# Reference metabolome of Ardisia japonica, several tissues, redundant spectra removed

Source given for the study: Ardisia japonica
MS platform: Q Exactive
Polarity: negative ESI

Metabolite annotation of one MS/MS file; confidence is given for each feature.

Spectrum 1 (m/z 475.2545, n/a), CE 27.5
{"ions": [[59.014, 999, "C2H3O2-"], [71.014, 162, "C3H3O2-"], [73.030, 66, "C3H5O2-"], [83.014, 24, "C4H3O2-"], [85.030, 71, "C4H5O2-"], [88.988, 66], [89.024, 50, "C3H5O3-"], [99.009, 20, "C4H3O3-"], [101.024, 135, "C4H5O3-"], [113.025, 72, "C5H5O3-"], [159.030, 24, "C6H7O5-"], [161.046, 158, "C6H9O5-"], [253.181, 36, "C15H25O3-"], [269.103, 32], [415.164, 65], [415.234, 461, "C21H35O8- (C2H4O2 lost)"], [416.238, 23], [475.254, 43, "precursor"]]}
What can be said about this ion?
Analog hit: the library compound | CC(O)C=CC1C(C)C(OC2OC(CO)C(O)C(O)C2O)C(O)CC1(C)C | [M+CH3COO]- | delta +26.0157 | +C2H2. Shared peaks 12, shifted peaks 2. So [M+CH3COO]- of C21H36O8. Probably C2H2 more (two carbons and a double bond); the site is not known. The formula is firmer than the structure.

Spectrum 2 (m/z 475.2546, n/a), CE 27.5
{"ions": [[59.014, 999, "C2H3O2-"], [71.014, 135, "C3H3O2-"], [73.029, 56, "C3H5O2-"], [85.029, 61, "C4H5O2-"], [101.024, 115, "C4H5O3-"], [113.024, 64, "C5H5O3-"], [159.030, 23, "C6H7O5-"], [161.045, 205, "C6H9O5-"], [415.233, 377, "C21H35O8- (C2H4O2 lost)"], [475.254, 48, "precursor"]]}
Best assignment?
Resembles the [M+CH3COO]- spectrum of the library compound (CC(O)C=CC1C(C)C(OC2OC(CO)C(O)C(O)C2O)C(O)CC1(C)C, m/z 449.2392); the precursor differs by +C2H2. (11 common, 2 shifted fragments) Formula C21H36O8, [M+CH3COO]-. Probably C2H2 more (two carbons and a double bond); the site is not known. The scaffold is a hypothesis.

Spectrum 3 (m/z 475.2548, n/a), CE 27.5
{"ions": [[59.014, 999, "C2H3O2-"], [61.988, 24], [71.014, 160, "C3H3O2-"], [73.029, 68, "C3H5O2-"], [83.014, 24, "C4H3O2-"], [85.030, 71, "C4H5O2-"], [89.024, 60, "C3H5O3-"], [101.024, 154, "C4H5O3-"], [113.025, 79, "C5H5O3-"], [119.035, 34], [161.046, 119, "C6H9O5-"], [415.234, 452, "C21H35O8- (C2H4O2 lost)"], [416.235, 23], [437.109, 28]]}
Identity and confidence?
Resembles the [M+CH3COO]- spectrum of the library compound (CC(O)C=CC1C(C)C(OC2OC(CO)C(O)C(O)C2O)C(O)CC1(C)C, m/z 449.2392); the precursor differs by +C2H2. 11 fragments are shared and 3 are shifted. Likely C21H36O8, observed as [M+CH3COO]-. Likely change: C2H2 more (two carbons and a double bond). The link is tentative.

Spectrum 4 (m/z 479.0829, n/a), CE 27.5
{"ions": [[59.014, 70, "C2H3O2-"], [61.988, 549], [107.014, 91], [109.030, 65, "C6H5O2-"], [125.024, 121, "C6H5O3-"], [137.024, 182, "C7H5O3-"], [151.004, 383], [152.011, 120, "C7H4O4-•"], [153.019, 61, "C7H5O4-"], [167.035, 118, "C8H7O4-"], [169.014, 92, "C7H5O5-"], [178.998, 318], [192.006, 253], [193.014, 291, "C9H5O5-"], [207.030, 52, "C10H7O5-"], [316.022, 188, "C15H8O8-•"], [317.030, 600, "C15H9O8- (C6H10O5 lost)"], [479.082, 999, "precursor"]]}
What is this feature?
The ion is C21H19O13-. Likely class: Flavonoids. Estimated probability 1.00.

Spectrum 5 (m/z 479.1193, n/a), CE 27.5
{"ions": [[59.014, 115, "C2H3O2-"], [61.988, 252], [108.022, 333, "C6H4O2-•"], [109.030, 150, "C6H5O2-"], [123.045, 231, "C7H7O2-"], [125.024, 406, "C6H5O3-"], [151.004, 168], [152.012, 675, "C7H4O4-•"], [153.019, 282, "C7H5O4-"], [167.035, 999, "C8H7O4-"], [169.014, 325, "C7H5O5-"], [192.006, 700], [193.014, 874, "C9H5O5-"], [207.030, 163, "C10H7O5-"], [211.025, 136, "C9H7O6-"], [297.062, 405, "C13H13O8- (C9H10O4 lost)"], [311.077, 365, "C14H15O8- (C8H8O4 lost)"], [317.066, 187, "C16H13O7- (C6H10O5 lost)"]]}
Best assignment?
The ion is C22H23O12-. Estimated probability 0.99.
